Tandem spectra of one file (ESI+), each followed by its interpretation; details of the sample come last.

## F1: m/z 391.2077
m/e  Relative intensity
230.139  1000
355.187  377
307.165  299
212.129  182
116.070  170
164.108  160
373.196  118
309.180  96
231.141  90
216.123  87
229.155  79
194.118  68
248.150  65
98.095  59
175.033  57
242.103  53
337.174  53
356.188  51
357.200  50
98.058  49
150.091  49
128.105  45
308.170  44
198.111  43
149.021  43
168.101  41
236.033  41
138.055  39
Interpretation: Likely formula C17H30N2O8 ([M+H]+, ion C17H31N2O8+). Likely class: Carboxylic acids and derivatives. (p = 0.92). Eluted at 1.7 min.
Possible structures for C17H30N2O8 [M+H]+ (probability): CC(C)CC(NCC(=O)C(O)C(O)C(O)CO)C(=O)N1CCCC1C(=O)O (in silico): 17% | CCC(C)C(NCC(=O)C(O)C(O)C(O)CO)C(=O)N1CCCC1C(=O)O (in silico): 3% | other: 80%
Peak formulas, by exact mass: m/z 373.196 C17H29N2O7+ (loss of H2O) | m/z 355.187 C17H27N2O6+ (loss of 2 H2O) | m/z 337.174 C17H25N2O5+ (loss of 3 H2O) | m/z 309.180 C16H25N2O4+ (loss of CH6O4) | m/z 307.165 C16H23N2O4+ (loss of CH8O4) | m/z 242.103 C11H16NO5+ | m/z 230.139 C11H20NO4+ | m/z 229.155 C11H21N2O3+ | m/z 216.123 C10H18NO4+ | m/z 212.129 C11H18NO3+ | m/z 198.111 C10H16NO3+ | m/z 194.118 C11H16NO2+ | m/z 175.033 C5H7N2O5+ | m/z 168.101 C9H14NO2+ | m/z 164.108 C10H14NO+ | m/z 150.091 C9H12NO+ | m/z 149.021 C8H5O3+ | m/z 128.105 C7H14NO+ | m/z 116.070 C5H10NO2+ | m/z 98.095 C6H12N+ | m/z 98.058 C5H8NO+

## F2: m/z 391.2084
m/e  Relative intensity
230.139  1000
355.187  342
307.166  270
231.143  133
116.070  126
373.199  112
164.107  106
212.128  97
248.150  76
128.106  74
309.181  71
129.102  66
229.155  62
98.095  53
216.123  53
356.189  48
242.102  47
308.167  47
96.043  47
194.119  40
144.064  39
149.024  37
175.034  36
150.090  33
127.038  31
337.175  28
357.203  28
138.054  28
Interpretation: Likely formula C17H30N2O8 ([M+H]+, ion C17H31N2O8+). Likely class: Carboxylic acids and derivatives. (p = 0.92). Eluted at 1.8 min.
Possible structures for C17H30N2O8 [M+H]+ (probability): CC(C)CC(NCC(=O)C(O)C(O)C(O)CO)C(=O)N1CCCC1C(=O)O (in silico): 17% | CCC(C)C(NCC(=O)C(O)C(O)C(O)CO)C(=O)N1CCCC1C(=O)O (in silico): 3% | other: 80%
Peak formulas, by exact mass: m/z 373.199 C17H29N2O7+ (loss of H2O) | m/z 355.187 C17H27N2O6+ (loss of 2 H2O) | m/z 309.181 C16H25N2O4+ (loss of CH6O4) | m/z 307.166 C16H23N2O4+ (loss of CH8O4) | m/z 242.102 C11H16NO5+ | m/z 230.139 C11H20NO4+ | m/z 229.155 C11H21N2O3+ | m/z 216.123 C10H18NO4+ | m/z 212.128 C11H18NO3+ | m/z 164.107 C10H14NO+ | m/z 129.102 C6H13N2O+ | m/z 128.106 C7H14NO+ | m/z 116.070 C5H10NO2+ | m/z 98.095 C6H12N+ | m/z 96.043 C5H6NO+

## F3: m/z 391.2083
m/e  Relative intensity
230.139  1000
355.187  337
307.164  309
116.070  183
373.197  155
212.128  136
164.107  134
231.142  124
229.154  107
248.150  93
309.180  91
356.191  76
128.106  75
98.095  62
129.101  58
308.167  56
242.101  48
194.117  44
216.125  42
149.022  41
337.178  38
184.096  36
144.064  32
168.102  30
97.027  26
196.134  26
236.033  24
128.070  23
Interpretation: Likely formula C17H30N2O8 ([M+H]+, ion C17H31N2O8+). (p = 0.93). Eluted at 1.8 min.
Possible structures for C17H30N2O8 [M+H]+ (probability): CC(C)CC(NCC(=O)C(O)C(O)C(O)CO)C(=O)N1CCCC1C(=O)O (in silico): 17% | CCC(C)C(NCC(=O)C(O)C(O)C(O)CO)C(=O)N1CCCC1C(=O)O (in silico): 3% | other: 80%
Peak formulas, by exact mass: m/z 373.197 C17H29N2O7+ (loss of H2O) | m/z 355.187 C17H27N2O6+ (loss of 2 H2O) | m/z 309.180 C16H25N2O4+ (loss of CH6O4) | m/z 307.164 C16H23N2O4+ (loss of CH8O4) | m/z 248.150 C11H22NO5+ | m/z 242.101 C11H16NO5+ | m/z 230.139 C11H20NO4+ | m/z 229.154 C11H21N2O3+ | m/z 212.128 C11H18NO3+ | m/z 194.117 C11H16NO2+ | m/z 164.107 C10H14NO+ | m/z 149.022 C8H5O3+ | m/z 129.101 C6H13N2O+ | m/z 128.106 C7H14NO+ | m/z 116.070 C5H10NO2+ | m/z 98.095 C6H12N+

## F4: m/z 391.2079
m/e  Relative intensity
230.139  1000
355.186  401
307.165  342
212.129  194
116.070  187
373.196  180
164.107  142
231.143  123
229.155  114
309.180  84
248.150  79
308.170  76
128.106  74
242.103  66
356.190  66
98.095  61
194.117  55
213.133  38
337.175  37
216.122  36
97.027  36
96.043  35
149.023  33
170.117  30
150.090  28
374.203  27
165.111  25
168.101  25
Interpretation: Likely formula C17H30N2O8 ([M+H]+, ion C17H31N2O8+). (p = 0.93). Eluted at 2.0 min.
Possible structures for C17H30N2O8 [M+H]+ (probability): CC(C)CC(NCC(=O)C(O)C(O)C(O)CO)C(=O)N1CCCC1C(=O)O (in silico): 17% | CCC(C)C(NCC(=O)C(O)C(O)C(O)CO)C(=O)N1CCCC1C(=O)O (in silico): 3% | other: 80%
Peak formulas, by exact mass: m/z 373.196 C17H29N2O7+ (loss of H2O) | m/z 355.186 C17H27N2O6+ (loss of 2 H2O) | m/z 309.180 C16H25N2O4+ (loss of CH6O4) | m/z 307.165 C16H23N2O4+ (loss of CH8O4) | m/z 242.103 C11H16NO5+ | m/z 230.139 C11H20NO4+ | m/z 229.155 C11H21N2O3+ | m/z 212.129 C11H18NO3+ | m/z 194.117 C11H16NO2+ | m/z 164.107 C10H14NO+ | m/z 128.106 C7H14NO+ | m/z 116.070 C5H10NO2+ | m/z 98.095 C6H12N+

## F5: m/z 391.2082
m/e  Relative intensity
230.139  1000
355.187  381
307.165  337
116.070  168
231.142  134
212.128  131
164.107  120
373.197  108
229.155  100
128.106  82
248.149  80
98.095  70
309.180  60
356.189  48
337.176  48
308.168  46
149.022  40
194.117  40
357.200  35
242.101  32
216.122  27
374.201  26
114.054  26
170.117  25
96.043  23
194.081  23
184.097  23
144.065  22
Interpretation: Likely formula C17H30N2O8 ([M+H]+, ion C17H31N2O8+). (p = 0.93). Eluted at 2.0 min.
Possible structures for C17H30N2O8 [M+H]+ (probability): CC(C)CC(NCC(=O)C(O)C(O)C(O)CO)C(=O)N1CCCC1C(=O)O (in silico): 17% | CCC(C)C(NCC(=O)C(O)C(O)C(O)CO)C(=O)N1CCCC1C(=O)O (in silico): 3% | other: 80%
Peak formulas, by exact mass: m/z 373.197 C17H29N2O7+ (loss of H2O) | m/z 355.187 C17H27N2O6+ (loss of 2 H2O) | m/z 337.176 C17H25N2O5+ (loss of 3 H2O) | m/z 309.180 C16H25N2O4+ (loss of CH6O4) | m/z 307.165 C16H23N2O4+ (loss of CH8O4) | m/z 248.149 C11H22NO5+ | m/z 230.139 C11H20NO4+ | m/z 229.155 C11H21N2O3+ | m/z 212.128 C11H18NO3+ | m/z 164.107 C10H14NO+ | m/z 128.106 C7H14NO+ | m/z 116.070 C5H10NO2+ | m/z 98.095 C6H12N+

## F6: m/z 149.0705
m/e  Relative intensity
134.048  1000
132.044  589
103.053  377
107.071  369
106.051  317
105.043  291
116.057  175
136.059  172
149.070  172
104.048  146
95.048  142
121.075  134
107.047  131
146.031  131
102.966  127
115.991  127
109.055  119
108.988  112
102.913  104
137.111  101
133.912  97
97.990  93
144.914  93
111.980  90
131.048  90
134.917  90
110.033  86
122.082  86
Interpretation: Likely formula C8H8N2O ([M+H]+, ion C8H9N2O+). (p = 0.86). Eluted at 2.5 min.
Possible structures for C8H8N2O [M+H]+ (probability): 5-methoxybenzimidazole, COc1ccc2nc[nH]c2c1: 10% | other: 90%
Peak formulas, by exact mass: m/z 149.070 precursor | m/z 132.044 C8H6NO+ (loss of NH3) | m/z 121.075 C7H9N2+ (loss of CO) | m/z 107.047 C7H7O+ (loss of CH2N2) | m/z 105.043 C6H5N2+ (loss of C2H4O) | m/z 104.048 C7H6N+ (loss of CH3NO) | m/z 95.048 C6H7O+ (loss of C2H2N2)

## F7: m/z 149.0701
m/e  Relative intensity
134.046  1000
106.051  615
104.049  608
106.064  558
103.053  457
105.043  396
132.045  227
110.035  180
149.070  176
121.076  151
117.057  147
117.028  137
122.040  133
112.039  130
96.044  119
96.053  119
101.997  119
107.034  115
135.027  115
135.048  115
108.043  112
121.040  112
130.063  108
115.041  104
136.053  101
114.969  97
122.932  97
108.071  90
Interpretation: Likely formula C8H8N2O ([M+H]+, ion C8H9N2O+). (p = 0.89). Eluted at 2.5 min.
Possible structures for C8H8N2O [M+H]+ (probability): 5-methoxybenzimidazole, COc1ccc2nc[nH]c2c1: 25% | 2-methyl-6H-pyrrolo[1,2-b]pyridazin-7-one, CC1=NN2C(=O)CC=C2C=C1: 5% | 8-methyl-3H-imidazo[1,2-a]pyridin-2-one, CC1=CC=CN2CC(=O)N=C12: 4% | other: 66%
Peak formulas, by exact mass: m/z 149.070 precursor | m/z 132.045 C8H6NO+ (loss of NH3) | m/z 121.076 C7H9N2+ (loss of CO) | m/z 121.040 C6H5N2O+ (loss of C2H4) | m/z 108.043 C6H6NO+ (loss of C2H3N) | m/z 106.064 C7H8N+ (loss of HNCO) | m/z 105.043 C6H5N2+ (loss of C2H4O) | m/z 104.049 C7H6N+ (loss of CH3NO) | m/z 96.044 C5H6NO+ (loss of C3H3N)

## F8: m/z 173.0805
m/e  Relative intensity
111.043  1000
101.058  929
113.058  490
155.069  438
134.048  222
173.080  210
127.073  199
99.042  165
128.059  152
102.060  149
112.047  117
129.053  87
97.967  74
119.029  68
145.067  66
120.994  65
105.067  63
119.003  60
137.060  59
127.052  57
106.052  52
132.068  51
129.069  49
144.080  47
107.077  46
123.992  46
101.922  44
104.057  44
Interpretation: Ion formula C8H13O4+; adduct and structure open. (p = 0.99). Eluted at 3.7 min.
Peak formulas, by exact mass: m/z 173.080 precursor | m/z 155.069 C8H11O3+ (loss of H2O) | m/z 137.060 C8H9O2+ (loss of 2 H2O) | m/z 129.053 C6H9O3+ (loss of C2H4O) | m/z 127.073 C7H11O2+ (loss of CH2O2) | m/z 113.058 C6H9O2+ (loss of C2H4O2) | m/z 111.043 C6H7O2+ (loss of C2H6O2) | m/z 101.058 C5H9O2+ (loss of C3H4O2) | m/z 99.042 C5H7O2+ (loss of C3H6O2)

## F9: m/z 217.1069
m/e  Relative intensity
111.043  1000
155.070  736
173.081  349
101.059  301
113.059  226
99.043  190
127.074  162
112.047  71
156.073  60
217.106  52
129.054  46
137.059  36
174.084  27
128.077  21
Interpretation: Level 4: C9H14N4NaO+. Eluted at 3.8 min.

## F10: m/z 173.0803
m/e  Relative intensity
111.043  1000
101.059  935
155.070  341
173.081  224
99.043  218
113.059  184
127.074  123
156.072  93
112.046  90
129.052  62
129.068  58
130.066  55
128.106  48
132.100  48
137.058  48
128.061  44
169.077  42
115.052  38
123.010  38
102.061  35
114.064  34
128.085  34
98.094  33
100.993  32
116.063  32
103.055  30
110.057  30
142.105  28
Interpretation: Ion formula C8H13O4+; adduct and structure open. (p = 0.99). Eluted at 3.8 min.
Peak formulas, by exact mass: m/z 173.081 precursor | m/z 155.070 C8H11O3+ (loss of H2O) | m/z 137.058 C8H9O2+ (loss of 2 H2O) | m/z 129.052 C6H9O3+ (loss of C2H4O) | m/z 127.074 C7H11O2+ (loss of CH2O2) | m/z 113.059 C6H9O2+ (loss of C2H4O2) | m/z 111.043 C6H7O2+ (loss of C2H6O2) | m/z 101.059 C5H9O2+ (loss of C3H4O2) | m/z 99.043 C5H7O2+ (loss of C3H6O2)

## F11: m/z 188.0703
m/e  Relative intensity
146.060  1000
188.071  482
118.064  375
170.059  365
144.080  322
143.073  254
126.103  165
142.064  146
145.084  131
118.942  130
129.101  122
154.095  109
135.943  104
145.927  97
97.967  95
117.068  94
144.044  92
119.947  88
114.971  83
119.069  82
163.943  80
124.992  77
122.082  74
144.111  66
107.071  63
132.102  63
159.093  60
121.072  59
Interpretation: Ion formula C11H10NO2+; adduct and structure open. (p = 0.99). Eluted at 4.7 min.
Peak formulas, by exact mass: m/z 188.071 precursor | m/z 170.059 C11H8NO+ (loss of H2O) | m/z 146.060 C9H8NO+ (loss of C2H2O) | m/z 144.080 C10H10N+ (loss of CO2) | m/z 144.044 C9H6NO+ (loss of C2H4O) | m/z 142.064 C10H8N+ (loss of CH2O2) | m/z 118.064 C8H8N+ (loss of C3H2O2) | m/z 117.068 C9H9+ (loss of C2HNO2)

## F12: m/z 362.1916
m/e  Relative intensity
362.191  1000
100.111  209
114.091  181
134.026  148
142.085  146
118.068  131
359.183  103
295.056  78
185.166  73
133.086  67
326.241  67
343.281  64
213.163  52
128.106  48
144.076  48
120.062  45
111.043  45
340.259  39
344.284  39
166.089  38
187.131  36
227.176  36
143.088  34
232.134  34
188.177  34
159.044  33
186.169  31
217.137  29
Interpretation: No annotation. Eluted at 5.3 min.

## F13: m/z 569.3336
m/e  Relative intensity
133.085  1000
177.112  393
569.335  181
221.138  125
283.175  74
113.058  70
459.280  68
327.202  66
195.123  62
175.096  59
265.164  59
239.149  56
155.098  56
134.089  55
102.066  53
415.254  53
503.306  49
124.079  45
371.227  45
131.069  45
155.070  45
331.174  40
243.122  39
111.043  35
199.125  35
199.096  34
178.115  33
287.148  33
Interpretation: Unknown. Eluted at 6.3 min.

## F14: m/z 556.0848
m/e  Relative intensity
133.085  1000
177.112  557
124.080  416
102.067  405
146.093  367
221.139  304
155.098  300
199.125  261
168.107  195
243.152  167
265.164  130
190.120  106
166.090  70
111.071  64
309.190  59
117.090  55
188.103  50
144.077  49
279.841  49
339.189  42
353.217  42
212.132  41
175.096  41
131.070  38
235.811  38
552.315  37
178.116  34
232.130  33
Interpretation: No confident match or formula. Eluted at 7.1 min.

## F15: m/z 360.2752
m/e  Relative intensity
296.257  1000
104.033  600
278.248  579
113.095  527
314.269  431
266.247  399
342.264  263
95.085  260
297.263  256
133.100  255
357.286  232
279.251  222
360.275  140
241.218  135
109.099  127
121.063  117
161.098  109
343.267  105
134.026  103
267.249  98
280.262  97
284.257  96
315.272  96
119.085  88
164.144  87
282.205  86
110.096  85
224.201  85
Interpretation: Likely formula C19H37NO5 ([M+H]+, ion C19H38NO5+). (p = 0.97). Eluted at 7.9 min.
Possible structures for C19H37NO5 [M+H]+ (probability): 2-amino-3-hydroxy-2-(hydroxymethyl)-12-oxooctadecanoic acid, CCCCCCC(=O)CCCCCCCCC(O)C(N)(CO)C(=O)O: 43% | CCCCCCCCCCCC=CCC(O)C(O)C(N)(CO)C(=O)O (in silico): 3% | other: 54%
Peak formulas, by exact mass: m/z 360.275 precursor | m/z 342.264 C19H36NO4+ (loss of H2O) | m/z 314.269 C18H36NO3+ (loss of CH2O2) | m/z 296.257 C18H34NO2+ (loss of CH2O2 + H2O) | m/z 284.257 C17H34NO2+ (loss of C2H4O3) | m/z 282.205 C16H28NO3+ (loss of C3H10O2) | m/z 280.262 C18H34NO+ (loss of CH4O4) | m/z 278.248 C18H32NO+ (loss of CH6O4) | m/z 266.247 C17H32NO+ (loss of C2H6O4) | m/z 224.201 C14H26NO+ | m/z 164.144 C11H18N+ | m/z 133.100 C10H13+ | m/z 121.063 C8H9O+ | m/z 119.085 C9H11+ | m/z 113.095 C7H13O+ | m/z 110.096 C7H12N+ | m/z 109.099 C8H13+ | m/z 104.033 C3H6NO3+ | m/z 95.085 C7H11+

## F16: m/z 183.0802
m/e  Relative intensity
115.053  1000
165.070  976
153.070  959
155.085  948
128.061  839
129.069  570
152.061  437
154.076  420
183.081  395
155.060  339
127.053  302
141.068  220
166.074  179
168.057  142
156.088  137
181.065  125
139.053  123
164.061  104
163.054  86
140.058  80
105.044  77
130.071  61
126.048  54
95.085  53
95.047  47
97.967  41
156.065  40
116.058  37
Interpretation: Ion formula C13H11O+; adduct and structure open. (p = 0.99). Eluted at 8.3 min.
Peak formulas, by exact mass: m/z 183.081 precursor | m/z 165.070 C13H9+ (loss of H2O) | m/z 155.085 C12H11+ (loss of CO) | m/z 153.070 C12H9+ (loss of CH2O) | m/z 141.068 C11H9+ (loss of C2H2O) | m/z 139.053 C11H7+ (loss of C2H4O) | m/z 129.069 C10H9+ (loss of C3H2O) | m/z 127.053 C10H7+ (loss of C3H4O) | m/z 115.053 C9H7+ (loss of C4H4O) | m/z 95.047 C6H7O+ (loss of C7H4)

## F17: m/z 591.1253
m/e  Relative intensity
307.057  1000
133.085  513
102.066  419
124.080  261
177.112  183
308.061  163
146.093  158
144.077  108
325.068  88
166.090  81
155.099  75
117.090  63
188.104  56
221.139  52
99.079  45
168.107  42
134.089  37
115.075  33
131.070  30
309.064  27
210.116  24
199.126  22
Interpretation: Ion formula C32H24NaO10+; adduct and structure open. (p = 0.92). Eluted at 8.5 min.
Peak formulas, by exact mass: m/z 99.079 C6H11O+

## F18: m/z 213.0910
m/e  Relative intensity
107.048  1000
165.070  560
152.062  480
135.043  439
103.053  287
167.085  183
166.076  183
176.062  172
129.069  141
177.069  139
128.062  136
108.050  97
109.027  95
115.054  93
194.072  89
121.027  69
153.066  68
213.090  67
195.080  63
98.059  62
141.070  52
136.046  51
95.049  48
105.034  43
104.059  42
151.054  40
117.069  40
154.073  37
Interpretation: Ion formula C14H13O2+; adduct and structure open. (p = 1.00). Eluted at 8.9 min.
Peak formulas, by exact mass: m/z 213.090 precursor | m/z 195.080 C14H11O+ (loss of H2O) | m/z 177.069 C14H9+ (loss of 2 H2O) | m/z 167.085 C13H11+ (loss of CH2O2) | m/z 165.070 C13H9+ (loss of CH4O2) | m/z 151.054 C12H7+ (loss of C2H6O2) | m/z 141.070 C11H9+ (loss of C3H4O2) | m/z 135.043 C8H7O2+ (loss of C6H6) | m/z 129.069 C10H9+ (loss of C4H4O2) | m/z 121.027 C7H5O2+ (loss of C7H8) | m/z 115.054 C9H7+ (loss of C5H6O2) | m/z 109.027 C6H5O2+ | m/z 107.048 C7H7O+ | m/z 105.034 C7H5O+ | m/z 103.053 C8H7+ | m/z 95.049 C6H7O+

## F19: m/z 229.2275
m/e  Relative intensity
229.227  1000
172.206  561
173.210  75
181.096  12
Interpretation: Likely formula C13H28N2O ([M+H]+, ion C13H29N2O+). (p = 0.95). Eluted at 9.7 min.
Possible structures for C13H28N2O [M+H]+ (probability): 2-amino-N-undecylacetamide, CCCCCCCCCCCNC(=O)CN: 49% | other: 51%
Peak formulas, by exact mass: m/z 229.227 precursor | m/z 172.206 C11H26N+ (loss of C2H3NO)

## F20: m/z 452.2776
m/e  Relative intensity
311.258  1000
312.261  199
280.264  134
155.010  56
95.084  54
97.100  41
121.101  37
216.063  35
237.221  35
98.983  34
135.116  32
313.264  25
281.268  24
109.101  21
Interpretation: [M+H]+ of LPE 16:1, C21H42NO7P. (p = 0.98). Eluted at 9.9 min.
Peak formulas, by exact mass: m/z 311.258 C19H35O3+ | m/z 280.264 C18H34NO+ | m/z 97.100 C7H13+ | m/z 95.084 C7H11+

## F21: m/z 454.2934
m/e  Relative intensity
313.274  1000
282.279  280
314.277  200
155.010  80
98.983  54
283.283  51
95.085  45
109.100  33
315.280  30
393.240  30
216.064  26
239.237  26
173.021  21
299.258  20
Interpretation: [M+H]+ of C21H44NO7P. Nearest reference: LPE 16:0; the fit is partial. Eluted at 10.6 min.
Peak formulas, by exact mass: m/z 393.240 C19H38O6P+ (loss of C2H7NO) | m/z 313.274 C19H37O3+ | m/z 282.279 C18H36NO+ | m/z 239.237 C16H31O+ | m/z 109.100 C8H13+ | m/z 95.085 C7H11+

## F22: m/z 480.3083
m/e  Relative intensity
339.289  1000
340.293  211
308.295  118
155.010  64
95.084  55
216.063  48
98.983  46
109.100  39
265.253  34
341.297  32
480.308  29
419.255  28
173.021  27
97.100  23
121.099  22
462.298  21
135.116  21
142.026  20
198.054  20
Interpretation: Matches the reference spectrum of LPE 18:1: C23H46NO7P, ion [M+H]+. Eluted at 10.9 min.
Peak formulas, by exact mass: m/z 480.308 precursor | m/z 339.289 C21H39O3+ | m/z 308.295 C20H38NO+ | m/z 265.253 C18H33O+ | m/z 155.010 C3H8O5P+ | m/z 135.116 C10H15+ | m/z 121.099 C9H13+ | m/z 109.100 C8H13+ | m/z 98.983 H4O4P+ | m/z 97.100 C7H13+ | m/z 95.084 C7H11+

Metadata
Organism or sample type: Photorhabdus or Xenorhabdus
MS platform: impact
Preparation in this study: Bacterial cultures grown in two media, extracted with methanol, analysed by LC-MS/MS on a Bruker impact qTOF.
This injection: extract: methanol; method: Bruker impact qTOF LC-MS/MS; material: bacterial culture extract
Project: PhotoXeno Thai screen
MassIVE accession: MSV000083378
